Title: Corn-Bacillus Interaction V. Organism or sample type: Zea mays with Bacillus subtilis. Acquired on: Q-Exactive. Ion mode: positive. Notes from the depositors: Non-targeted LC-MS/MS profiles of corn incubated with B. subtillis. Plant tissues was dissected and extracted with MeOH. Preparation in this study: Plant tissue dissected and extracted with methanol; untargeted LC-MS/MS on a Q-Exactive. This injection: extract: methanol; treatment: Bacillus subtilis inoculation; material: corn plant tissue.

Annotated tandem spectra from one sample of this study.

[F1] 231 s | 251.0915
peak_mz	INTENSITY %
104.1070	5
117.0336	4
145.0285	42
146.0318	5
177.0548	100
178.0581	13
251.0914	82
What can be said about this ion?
Composition C13H15O5+; not identified further.
Peaks: m/z 117.0336 C8H5O+ | m/z 145.0285 C9H5O2+ | m/z 177.0548 C10H9O3+ (loss of C3H6O2) | m/z 251.0914 precursor
Possible structures (probability): COc1cc(C=CC(=O)OCC2CO2)ccc1O as [M+H]+, p=17% | 1-feruloyl-glycerol, COc1cc(C=CC(=O)OCC(O)CO)ccc1O as [M+H-H2O]+, p=16% | none of these, p=67%

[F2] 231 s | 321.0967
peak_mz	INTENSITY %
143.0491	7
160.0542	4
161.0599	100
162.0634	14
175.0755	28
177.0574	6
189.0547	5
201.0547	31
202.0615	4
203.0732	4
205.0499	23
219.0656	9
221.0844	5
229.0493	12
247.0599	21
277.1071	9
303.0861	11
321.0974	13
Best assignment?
Composition C16H17O7+; not identified further.
Peaks: m/z 143.0491 C10H7O+ | m/z 161.0599 C10H9O2+ | m/z 175.0755 C11H11O2+ | m/z 189.0547 C11H9O3+ | m/z 201.0547 C12H9O3+ | m/z 205.0499 C11H9O4+ | m/z 219.0656 C12H11O4+ | m/z 229.0493 C13H9O4+ (loss of C3H8O3) | m/z 247.0599 C13H11O5+ (loss of C3H6O2) | m/z 277.1071 C15H17O5+ (loss of CO2) | m/z 303.0861 C16H15O6+ (loss of H2O) | m/z 321.0974 precursor

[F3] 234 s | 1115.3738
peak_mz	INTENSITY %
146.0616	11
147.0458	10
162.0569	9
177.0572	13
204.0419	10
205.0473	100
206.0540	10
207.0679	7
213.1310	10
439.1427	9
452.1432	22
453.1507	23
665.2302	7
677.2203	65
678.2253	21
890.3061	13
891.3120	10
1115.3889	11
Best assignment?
Unknown.

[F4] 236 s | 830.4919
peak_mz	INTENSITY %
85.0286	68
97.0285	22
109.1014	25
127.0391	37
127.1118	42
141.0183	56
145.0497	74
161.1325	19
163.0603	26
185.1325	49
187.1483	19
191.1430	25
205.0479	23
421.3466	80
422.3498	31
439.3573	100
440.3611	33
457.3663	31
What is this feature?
Composition C42H72NO15+; not identified further.
Peaks: m/z 85.0286 C4H5O2+ | m/z 97.0285 C5H5O2+ | m/z 109.1014 C8H13+ | m/z 127.0391 C6H7O3+ | m/z 127.1118 C8H15O+ | m/z 141.0183 C6H5O4+ | m/z 145.0497 C6H9O4+ | m/z 161.1325 C12H17+ | m/z 163.0603 C6H11O5+ | m/z 185.1325 C14H17+ | m/z 187.1483 C14H19+ | m/z 191.1430 C13H19O+ | m/z 421.3466 C30H45O+ | m/z 439.3573 C30H47O2+ | m/z 457.3663 C30H49O3+

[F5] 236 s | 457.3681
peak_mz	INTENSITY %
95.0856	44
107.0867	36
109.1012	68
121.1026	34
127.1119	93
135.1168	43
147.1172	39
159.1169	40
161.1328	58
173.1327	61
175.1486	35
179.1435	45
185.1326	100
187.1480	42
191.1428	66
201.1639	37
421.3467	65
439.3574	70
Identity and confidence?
Composition C30H49O3+; not identified further.
Peaks: m/z 95.0856 C7H11+ | m/z 107.0867 C8H11+ | m/z 109.1012 C8H13+ | m/z 127.1119 C8H15O+ | m/z 135.1168 C10H15+ | m/z 147.1172 C11H15+ | m/z 159.1169 C12H15+ | m/z 161.1328 C12H17+ | m/z 173.1327 C13H17+ | m/z 175.1486 C13H19+ | m/z 179.1435 C12H19O+ | m/z 185.1326 C14H17+ | m/z 187.1480 C14H19+ | m/z 191.1428 C13H19O+ | m/z 201.1639 C15H21+ | m/z 421.3467 C30H45O+ (loss of 2 H2O) | m/z 439.3574 C30H47O2+ (loss of H2O)

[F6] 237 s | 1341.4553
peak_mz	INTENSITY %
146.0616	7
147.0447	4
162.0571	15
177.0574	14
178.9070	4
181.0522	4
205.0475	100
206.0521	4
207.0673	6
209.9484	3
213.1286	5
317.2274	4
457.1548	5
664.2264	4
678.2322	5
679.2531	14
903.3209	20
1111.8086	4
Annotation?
Not annotated.

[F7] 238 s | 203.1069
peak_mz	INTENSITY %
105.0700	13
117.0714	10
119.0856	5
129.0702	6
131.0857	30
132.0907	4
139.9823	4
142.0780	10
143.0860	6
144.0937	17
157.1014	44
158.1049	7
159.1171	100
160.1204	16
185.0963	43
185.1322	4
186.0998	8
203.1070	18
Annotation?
Composition C13H15O2+; not identified further.
Peaks: m/z 105.0700 C8H9+ (loss of C5H6O2) | m/z 119.0856 C9H11+ (loss of C4H4O2) | m/z 129.0702 C10H9+ (loss of C3H6O2) | m/z 131.0857 C10H11+ (loss of C3H4O2) | m/z 142.0780 C11H10+• | m/z 143.0860 C11H11+ (loss of C2H4O2) | m/z 144.0937 C11H12+• | m/z 157.1014 C12H13+ (loss of CH2O2) | m/z 159.1171 C12H15+ (loss of CO2) | m/z 185.0963 C13H13O+ (loss of H2O) | m/z 203.1070 precursor

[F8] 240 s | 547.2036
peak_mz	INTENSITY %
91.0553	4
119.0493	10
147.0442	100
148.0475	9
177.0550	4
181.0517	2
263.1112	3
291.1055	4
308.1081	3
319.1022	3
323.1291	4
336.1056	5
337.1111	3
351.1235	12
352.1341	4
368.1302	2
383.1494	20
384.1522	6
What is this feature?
Unassigned.

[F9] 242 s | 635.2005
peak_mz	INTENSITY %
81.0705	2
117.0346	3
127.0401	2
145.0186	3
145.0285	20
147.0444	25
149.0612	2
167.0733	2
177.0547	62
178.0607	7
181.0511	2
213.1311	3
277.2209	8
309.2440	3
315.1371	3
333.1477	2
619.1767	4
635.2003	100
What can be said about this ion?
Unassigned.

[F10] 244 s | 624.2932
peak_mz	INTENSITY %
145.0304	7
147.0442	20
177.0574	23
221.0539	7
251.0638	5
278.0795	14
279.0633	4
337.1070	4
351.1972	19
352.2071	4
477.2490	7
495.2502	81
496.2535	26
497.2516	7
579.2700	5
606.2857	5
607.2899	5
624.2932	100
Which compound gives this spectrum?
Ion C31H39FN7O6+; neutral C31H38FN7O6, RDBE 16; structure open.
Peaks: m/z 145.0304 C6H6FO3+ | m/z 177.0574 C8H6FN4+ | m/z 579.2700 C30H36FN6O5+ (loss of CH3NO) | m/z 606.2857 C31H37FN7O5+ (loss of H2O) | m/z 624.2932 precursor

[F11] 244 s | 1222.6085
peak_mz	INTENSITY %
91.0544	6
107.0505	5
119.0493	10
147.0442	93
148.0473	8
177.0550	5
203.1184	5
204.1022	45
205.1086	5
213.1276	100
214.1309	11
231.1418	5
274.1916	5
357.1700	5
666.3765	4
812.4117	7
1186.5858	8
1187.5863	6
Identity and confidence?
Not annotated.

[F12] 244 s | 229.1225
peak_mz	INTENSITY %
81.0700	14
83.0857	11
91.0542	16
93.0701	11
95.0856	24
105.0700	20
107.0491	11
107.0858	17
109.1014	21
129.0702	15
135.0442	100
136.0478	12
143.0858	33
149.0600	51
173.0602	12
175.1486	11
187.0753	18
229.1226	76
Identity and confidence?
Composition C15H17O2+; not identified further.
Peaks: m/z 81.0700 C6H9+ | m/z 83.0857 C6H11+ | m/z 91.0542 C7H7+ | m/z 93.0701 C7H9+ | m/z 95.0856 C7H11+ | m/z 105.0700 C8H9+ | m/z 107.0491 C7H7O+ | m/z 107.0858 C8H11+ | m/z 109.1014 C8H13+ | m/z 129.0702 C10H9+ | m/z 135.0442 C8H7O2+ (loss of C7H10) | m/z 143.0858 C11H11+ (loss of C4H6O2) | m/z 149.0600 C9H9O2+ (loss of C6H8) | m/z 173.0602 C11H9O2+ (loss of C4H8) | m/z 187.0753 C12H11O2+ (loss of C3H6) | m/z 229.1226 precursor

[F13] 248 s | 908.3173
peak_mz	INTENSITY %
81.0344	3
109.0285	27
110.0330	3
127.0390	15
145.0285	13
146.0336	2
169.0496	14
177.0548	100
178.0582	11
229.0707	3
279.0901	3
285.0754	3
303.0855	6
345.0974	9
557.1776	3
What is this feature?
Likely formula C42H50O21 ([M+NH4]+, ion C42H54NO21+).
Peaks: m/z 109.0285 C6H5O2+ | m/z 127.0390 C6H7O3+ | m/z 145.0285 C9H5O2+ | m/z 169.0496 C8H9O4+ | m/z 177.0548 C10H9O3+ | m/z 303.0855 C16H15O6+ | m/z 345.0974 C18H17O7+

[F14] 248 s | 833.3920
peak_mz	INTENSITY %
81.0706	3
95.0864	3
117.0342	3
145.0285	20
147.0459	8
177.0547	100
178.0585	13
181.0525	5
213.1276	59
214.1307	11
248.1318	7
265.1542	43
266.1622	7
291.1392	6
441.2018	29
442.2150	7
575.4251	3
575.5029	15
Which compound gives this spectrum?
No confident match or formula.

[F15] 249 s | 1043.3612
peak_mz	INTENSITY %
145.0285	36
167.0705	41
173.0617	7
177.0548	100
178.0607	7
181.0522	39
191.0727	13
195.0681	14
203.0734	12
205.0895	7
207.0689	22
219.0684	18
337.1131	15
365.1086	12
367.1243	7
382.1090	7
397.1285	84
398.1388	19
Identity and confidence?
Unassigned.

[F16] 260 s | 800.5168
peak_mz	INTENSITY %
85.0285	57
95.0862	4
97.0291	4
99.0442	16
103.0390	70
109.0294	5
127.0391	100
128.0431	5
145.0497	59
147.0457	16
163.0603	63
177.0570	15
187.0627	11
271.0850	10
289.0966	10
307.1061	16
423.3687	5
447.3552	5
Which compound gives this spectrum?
Likely formula C42H70O13 ([M+NH4]+, ion C42H74NO13+).
Peaks: m/z 85.0285 C4H5O2+ | m/z 97.0291 C5H5O2+ | m/z 99.0442 C5H7O2+ | m/z 103.0390 C4H7O3+ | m/z 109.0294 C6H5O2+ | m/z 127.0391 C6H7O3+ | m/z 145.0497 C6H9O4+ | m/z 163.0603 C6H11O5+ | m/z 177.0570 C13H7N+• | m/z 187.0627 C11H9NO2+• | m/z 289.0966 C15H15NO5+• | m/z 307.1061 C15H17NO6+•

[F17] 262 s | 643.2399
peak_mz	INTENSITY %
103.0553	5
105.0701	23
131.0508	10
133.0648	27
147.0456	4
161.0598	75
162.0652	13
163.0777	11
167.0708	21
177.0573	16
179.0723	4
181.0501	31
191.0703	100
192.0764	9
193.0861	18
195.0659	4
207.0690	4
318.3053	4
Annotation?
Composition C33H39O13+; not identified further.
Peaks: m/z 103.0553 C8H7+ | m/z 105.0701 C8H9+ | m/z 133.0648 C9H9O+ | m/z 161.0598 C10H9O2+ | m/z 167.0708 C9H11O3+ | m/z 181.0501 C9H9O4+ | m/z 191.0703 C11H11O3+ | m/z 193.0861 C11H13O3+

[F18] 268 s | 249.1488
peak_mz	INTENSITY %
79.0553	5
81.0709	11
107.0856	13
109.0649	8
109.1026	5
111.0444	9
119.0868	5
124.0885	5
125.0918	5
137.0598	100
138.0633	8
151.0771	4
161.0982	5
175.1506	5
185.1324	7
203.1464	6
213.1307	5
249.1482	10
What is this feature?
Composition C15H21O3+; not identified further.
Peaks: m/z 79.0553 C6H7+ | m/z 81.0709 C6H9+ | m/z 107.0856 C8H11+ | m/z 109.0649 C7H9O+ | m/z 111.0444 C6H7O2+ | m/z 137.0598 C8H9O2+ | m/z 185.1324 C14H17+ (loss of CH2O2 + H2O) | m/z 249.1482 precursor

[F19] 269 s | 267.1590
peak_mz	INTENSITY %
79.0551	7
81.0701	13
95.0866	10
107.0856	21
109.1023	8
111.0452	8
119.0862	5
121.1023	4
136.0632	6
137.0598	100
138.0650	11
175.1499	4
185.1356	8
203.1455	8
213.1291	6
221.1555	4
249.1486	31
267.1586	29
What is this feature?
Composition C15H23O4+; not identified further.
Peaks: m/z 79.0551 C6H7+ | m/z 81.0701 C6H9+ | m/z 95.0866 C7H11+ | m/z 107.0856 C8H11+ | m/z 109.1023 C8H13+ | m/z 111.0452 C6H7O2+ | m/z 119.0862 C9H11+ | m/z 137.0598 C8H9O2+ | m/z 249.1486 C15H21O3+ (loss of H2O) | m/z 267.1586 precursor

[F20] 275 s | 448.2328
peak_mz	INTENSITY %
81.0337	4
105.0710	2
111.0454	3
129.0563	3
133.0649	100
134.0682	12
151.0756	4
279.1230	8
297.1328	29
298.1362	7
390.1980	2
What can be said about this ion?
Likely formula C24H30O7 ([M+NH4]+, ion C24H34NO7+).
Peaks: m/z 81.0337 C5H5O+ | m/z 133.0649 C9H9O+ | m/z 279.1230 C15H19O5+ | m/z 297.1328 C15H21O6+
